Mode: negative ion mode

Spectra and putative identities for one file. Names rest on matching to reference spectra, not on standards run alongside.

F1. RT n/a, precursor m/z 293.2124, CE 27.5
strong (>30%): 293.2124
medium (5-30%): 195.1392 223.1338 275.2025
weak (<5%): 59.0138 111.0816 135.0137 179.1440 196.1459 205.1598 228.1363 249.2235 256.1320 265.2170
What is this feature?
Fragments: 275.2025 C18H27O2-, 223.1338 C13H19O3-, 195.1392 C12H19O2-. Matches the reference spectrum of FA 18:3;O: C18H30O3, ion [M-H]-.

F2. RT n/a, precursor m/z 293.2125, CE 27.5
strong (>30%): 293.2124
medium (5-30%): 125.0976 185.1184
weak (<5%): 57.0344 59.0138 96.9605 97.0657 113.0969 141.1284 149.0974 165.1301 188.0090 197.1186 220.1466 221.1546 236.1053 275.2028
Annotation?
Main product ions: 221.1546 C14H21O2-, 197.1186 C11H17O3-, 185.1184 C10H17O3-, 125.0976 C8H13O-. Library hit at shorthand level: FA 18:3;O | C18H30O3 | [M-H]-.

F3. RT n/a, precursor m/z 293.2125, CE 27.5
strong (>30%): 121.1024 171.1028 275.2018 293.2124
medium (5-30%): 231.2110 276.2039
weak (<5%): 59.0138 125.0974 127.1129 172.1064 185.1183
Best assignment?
Main product ions: 275.2018 C18H27O2-, 171.1028 C9H15O3-. [M-H]- of FA 18:3;O, C18H30O3; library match, given at the level the spectrum supports.

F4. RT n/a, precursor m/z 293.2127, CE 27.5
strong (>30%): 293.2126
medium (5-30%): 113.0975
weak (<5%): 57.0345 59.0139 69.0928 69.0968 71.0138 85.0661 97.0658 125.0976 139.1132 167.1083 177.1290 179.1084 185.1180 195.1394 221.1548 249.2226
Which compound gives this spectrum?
Peaks explained: 249.2226 C17H29O-, 195.1394 C12H19O2-, 179.1084 C11H15O2-, 167.1083 C10H15O2-, 139.1132 C9H15O-, 113.0975 C7H13O-. [M-H]- of C18H30O3. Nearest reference: FA 18:3;O; the fit is partial.

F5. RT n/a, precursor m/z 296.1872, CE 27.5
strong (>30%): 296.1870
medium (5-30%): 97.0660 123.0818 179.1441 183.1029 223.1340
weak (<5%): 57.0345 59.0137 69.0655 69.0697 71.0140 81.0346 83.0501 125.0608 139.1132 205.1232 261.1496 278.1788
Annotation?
Assigned ions: 223.1340 C13H19O3-, 183.1029 C10H15O3-. Likely formula C16H27NO4 ([M-H]-, ion C16H26NO4-).

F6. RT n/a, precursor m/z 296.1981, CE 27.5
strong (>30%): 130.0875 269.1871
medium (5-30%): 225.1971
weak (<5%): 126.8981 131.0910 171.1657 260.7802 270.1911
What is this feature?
Fragment formulas: 269.1871 C14H25N2O3-, 225.1971 C13H25N2O-, 130.0875 C6H12NO2-. Tentative composition C15H26N3O3-.

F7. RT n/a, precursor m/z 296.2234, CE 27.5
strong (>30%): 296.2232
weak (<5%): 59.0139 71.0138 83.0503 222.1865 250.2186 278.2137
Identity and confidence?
Assigned ions: 250.2186 C16H28NO-, 83.0503 C5H7O-, 71.0138 C3H3O2-, 59.0139 C2H3O2-. Ion formula C17H30NO3-; adduct and structure open.

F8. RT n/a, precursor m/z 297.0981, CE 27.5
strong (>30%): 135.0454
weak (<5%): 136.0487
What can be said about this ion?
Likely formula C14H18O7 ([M-H]-, ion C14H17O7-).

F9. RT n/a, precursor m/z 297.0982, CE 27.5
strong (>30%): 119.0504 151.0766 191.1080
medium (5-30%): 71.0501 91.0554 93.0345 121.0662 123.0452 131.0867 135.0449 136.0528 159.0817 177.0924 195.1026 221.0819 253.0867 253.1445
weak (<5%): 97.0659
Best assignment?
Fragment formulas: 191.1080 C12H15O2-, 151.0766 C9H11O2-, 119.0504 C8H7O-. Likely formula C14H18O7 ([M-H]-, ion C14H17O7-).

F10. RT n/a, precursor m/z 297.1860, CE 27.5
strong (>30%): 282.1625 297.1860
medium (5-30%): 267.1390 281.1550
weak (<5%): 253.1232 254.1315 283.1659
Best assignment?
Fragments: 281.1550 C19H21O2-, 267.1390 C18H19O2-. Likely formula C20H26O2 ([M-H]-, ion C20H25O2-).

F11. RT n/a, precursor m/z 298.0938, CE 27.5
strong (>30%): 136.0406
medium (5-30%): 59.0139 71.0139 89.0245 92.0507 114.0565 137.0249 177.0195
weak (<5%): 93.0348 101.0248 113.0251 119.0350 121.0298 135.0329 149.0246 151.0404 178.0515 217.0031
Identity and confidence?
Likely formula C13H17NO7 ([M-H]-, ion C13H16NO7-).
Possible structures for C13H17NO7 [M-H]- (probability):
p-PAPA-Glc, Nc1ccc(C(=O)OC2OC(CO)C(O)C(O)C2O)cc1: 0.08
anthraniloyl-O-glucose, Nc1ccccc1C(=O)OC1OC(CO)C(O)C(O)C1O: 0.05
something else: 0.87

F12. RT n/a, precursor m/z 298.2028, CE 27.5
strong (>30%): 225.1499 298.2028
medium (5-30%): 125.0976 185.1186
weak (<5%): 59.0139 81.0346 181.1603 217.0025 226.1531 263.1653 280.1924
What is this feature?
Main product ions: 263.1653 C16H23O3-, 225.1499 C13H21O3-, 185.1186 C10H17O3-, 181.1603 C12H21O-, 125.0976 C8H13O-, 59.0139 C2H3O2-. Tentative composition C16H28NO4-.

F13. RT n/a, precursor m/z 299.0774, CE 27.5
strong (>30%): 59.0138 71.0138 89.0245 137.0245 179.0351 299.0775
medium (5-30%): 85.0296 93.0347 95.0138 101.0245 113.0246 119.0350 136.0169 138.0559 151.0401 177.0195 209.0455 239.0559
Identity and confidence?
Peaks explained: 179.0351 C9H7O4-, 137.0245 C7H5O3-, 93.0347 C6H5O-, 89.0245 C3H5O3-, 71.0138 C3H3O2-, 59.0138 C2H3O2-. Ion formula C13H15O8-; adduct and structure open.

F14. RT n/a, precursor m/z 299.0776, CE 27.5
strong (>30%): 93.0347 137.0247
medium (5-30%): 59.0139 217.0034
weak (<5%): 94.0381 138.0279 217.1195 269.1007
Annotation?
Fragments: 137.0247 C7H5O3-, 93.0347 C6H5O-, 59.0139 C2H3O2-. Likely formula C13H16O8 ([M-H]-, ion C13H15O8-).
Possible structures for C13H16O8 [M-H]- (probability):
Benzoic acid + 1O, O-Hex, O=C(O)c1ccc(OC2OC(CO)C(O)C(O)C2O)cc1: 0.15
something else: 0.85

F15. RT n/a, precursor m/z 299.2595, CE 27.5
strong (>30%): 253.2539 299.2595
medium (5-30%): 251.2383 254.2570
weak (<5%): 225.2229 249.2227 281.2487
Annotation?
Ion formula C18H35O3-; adduct and structure open. Class: Fatty Acyls.

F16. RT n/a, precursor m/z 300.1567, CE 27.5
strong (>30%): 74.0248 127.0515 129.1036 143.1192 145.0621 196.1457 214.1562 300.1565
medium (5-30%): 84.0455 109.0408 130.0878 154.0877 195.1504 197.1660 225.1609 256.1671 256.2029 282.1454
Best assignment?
Likely formula C13H23N3O5 ([M-H]-, ion C13H22N3O5-).

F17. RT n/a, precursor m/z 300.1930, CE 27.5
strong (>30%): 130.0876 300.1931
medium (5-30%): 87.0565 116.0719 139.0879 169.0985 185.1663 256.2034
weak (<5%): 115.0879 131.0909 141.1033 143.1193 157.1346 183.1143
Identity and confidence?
Fragments: 256.2034 C13H26N3O2-, 185.1663 C10H21N2O-, 169.0985 C8H13N2O2-, 130.0876 C6H12NO2-, 116.0719 C5H10NO2-, 87.0565 C3H7N2O-. Likely formula C14H27N3O4 ([M-H]-, ion C14H26N3O4-).
Possible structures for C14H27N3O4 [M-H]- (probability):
Ala-Val-Leu, CC(C)CC(NC(=O)C(NC(=O)C(C)N)C(C)C)C(=O)O: 0.23
Ala-Val-Ile, CCC(C)C(NC(=O)C(NC(=O)C(C)N)C(C)C)C(=O)O: 0.17
something else: 0.60

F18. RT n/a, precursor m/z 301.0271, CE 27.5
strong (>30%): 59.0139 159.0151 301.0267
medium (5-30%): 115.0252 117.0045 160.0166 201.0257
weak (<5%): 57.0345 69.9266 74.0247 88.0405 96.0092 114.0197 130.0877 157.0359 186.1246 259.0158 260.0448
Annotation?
Not annotated.

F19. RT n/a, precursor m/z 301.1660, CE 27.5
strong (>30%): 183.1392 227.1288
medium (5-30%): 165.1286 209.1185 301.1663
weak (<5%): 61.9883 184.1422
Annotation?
Main product ions: 227.1288 C12H19O4-, 209.1185 C12H17O3-, 183.1392 C11H19O2-, 165.1286 C11H17O-. Ion formula C15H25O6-; adduct and structure open.

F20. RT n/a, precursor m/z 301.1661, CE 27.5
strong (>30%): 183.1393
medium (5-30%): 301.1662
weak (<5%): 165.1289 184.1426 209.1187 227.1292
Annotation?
Main product ions: 227.1292 C12H19O4-, 183.1393 C11H19O2-. Likely formula C15H26O6 ([M-H]-, ion C15H25O6-).

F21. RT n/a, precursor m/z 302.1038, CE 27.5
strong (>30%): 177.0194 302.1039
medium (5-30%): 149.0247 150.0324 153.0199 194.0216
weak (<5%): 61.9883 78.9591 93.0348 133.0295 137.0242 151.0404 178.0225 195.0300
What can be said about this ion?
Fragment formulas: 177.0194 C9H5O4-, 149.0247 C8H5O3-. Tentative composition C16H16NO5-.

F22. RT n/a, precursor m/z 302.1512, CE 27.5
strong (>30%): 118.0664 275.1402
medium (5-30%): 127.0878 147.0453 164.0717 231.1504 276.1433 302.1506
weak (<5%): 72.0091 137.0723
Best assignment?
Fragments: 275.1402 C15H19N2O3-, 118.0664 C8H8N-. Likely formula C16H21N3O3 ([M-H]-, ion C16H20N3O3-). Class: Carboxylic acids and derivatives.

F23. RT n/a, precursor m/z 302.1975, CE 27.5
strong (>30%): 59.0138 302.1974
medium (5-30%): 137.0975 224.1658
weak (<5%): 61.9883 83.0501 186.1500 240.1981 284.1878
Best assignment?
Fragments: 224.1658 C13H22NO2-, 186.1500 C10H20NO2-, 137.0975 C9H13O-, 59.0138 C2H3O2-. Likely formula C15H29NO5 ([M-H]-, ion C15H28NO5-).

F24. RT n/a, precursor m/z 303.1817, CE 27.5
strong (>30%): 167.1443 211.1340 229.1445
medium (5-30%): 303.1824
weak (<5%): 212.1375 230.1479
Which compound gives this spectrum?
Main product ions: 229.1445 C12H21O4-, 211.1340 C12H19O3-, 167.1443 C11H19O-. Ion formula C15H27O6-; adduct and structure open.

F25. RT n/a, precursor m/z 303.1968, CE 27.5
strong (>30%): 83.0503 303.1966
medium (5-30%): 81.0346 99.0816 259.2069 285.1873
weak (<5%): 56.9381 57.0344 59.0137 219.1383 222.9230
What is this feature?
Assigned ions: 285.1873 C19H25O2-, 259.2069 C18H27O-, 99.0816 C6H11O-, 83.0503 C5H7O-, 81.0346 C5H5O-, 57.0344 C3H5O-. Ion formula C19H27O3-; adduct and structure open.

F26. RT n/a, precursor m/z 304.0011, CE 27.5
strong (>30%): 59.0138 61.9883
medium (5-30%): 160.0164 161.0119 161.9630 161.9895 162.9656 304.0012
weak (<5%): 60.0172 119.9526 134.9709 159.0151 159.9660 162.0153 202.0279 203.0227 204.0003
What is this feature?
No annotation.

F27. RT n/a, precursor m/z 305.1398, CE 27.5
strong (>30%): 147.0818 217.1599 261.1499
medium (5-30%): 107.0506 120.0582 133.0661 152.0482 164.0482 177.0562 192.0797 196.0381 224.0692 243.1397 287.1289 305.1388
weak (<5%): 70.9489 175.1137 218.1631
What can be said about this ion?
Fragments: 261.1499 C16H21O3-, 217.1599 C15H21O-, 147.0818 C10H11O-. Likely formula C17H22O5 ([M-H]-, ion C17H21O5-).

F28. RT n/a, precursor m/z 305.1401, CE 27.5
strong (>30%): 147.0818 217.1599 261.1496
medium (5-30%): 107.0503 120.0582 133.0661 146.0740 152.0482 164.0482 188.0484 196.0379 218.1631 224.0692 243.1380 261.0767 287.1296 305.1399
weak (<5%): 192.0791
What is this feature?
Assigned ions: 217.1599 C15H21O-, 147.0818 C10H11O-. Likely formula C17H22O5 ([M-H]-, ion C17H21O5-).

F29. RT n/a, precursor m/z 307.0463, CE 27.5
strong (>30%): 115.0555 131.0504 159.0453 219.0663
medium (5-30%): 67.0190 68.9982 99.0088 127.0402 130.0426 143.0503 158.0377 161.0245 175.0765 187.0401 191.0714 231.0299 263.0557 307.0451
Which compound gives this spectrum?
Likely formula C14H12O8 ([M-H]-, ion C14H11O8-).
Possible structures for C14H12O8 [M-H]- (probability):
COC(=O)C1=COC2OC3C(C(=O)O)C(=O)OC34C=CC1C24 (in silico): 0.14
something else: 0.86
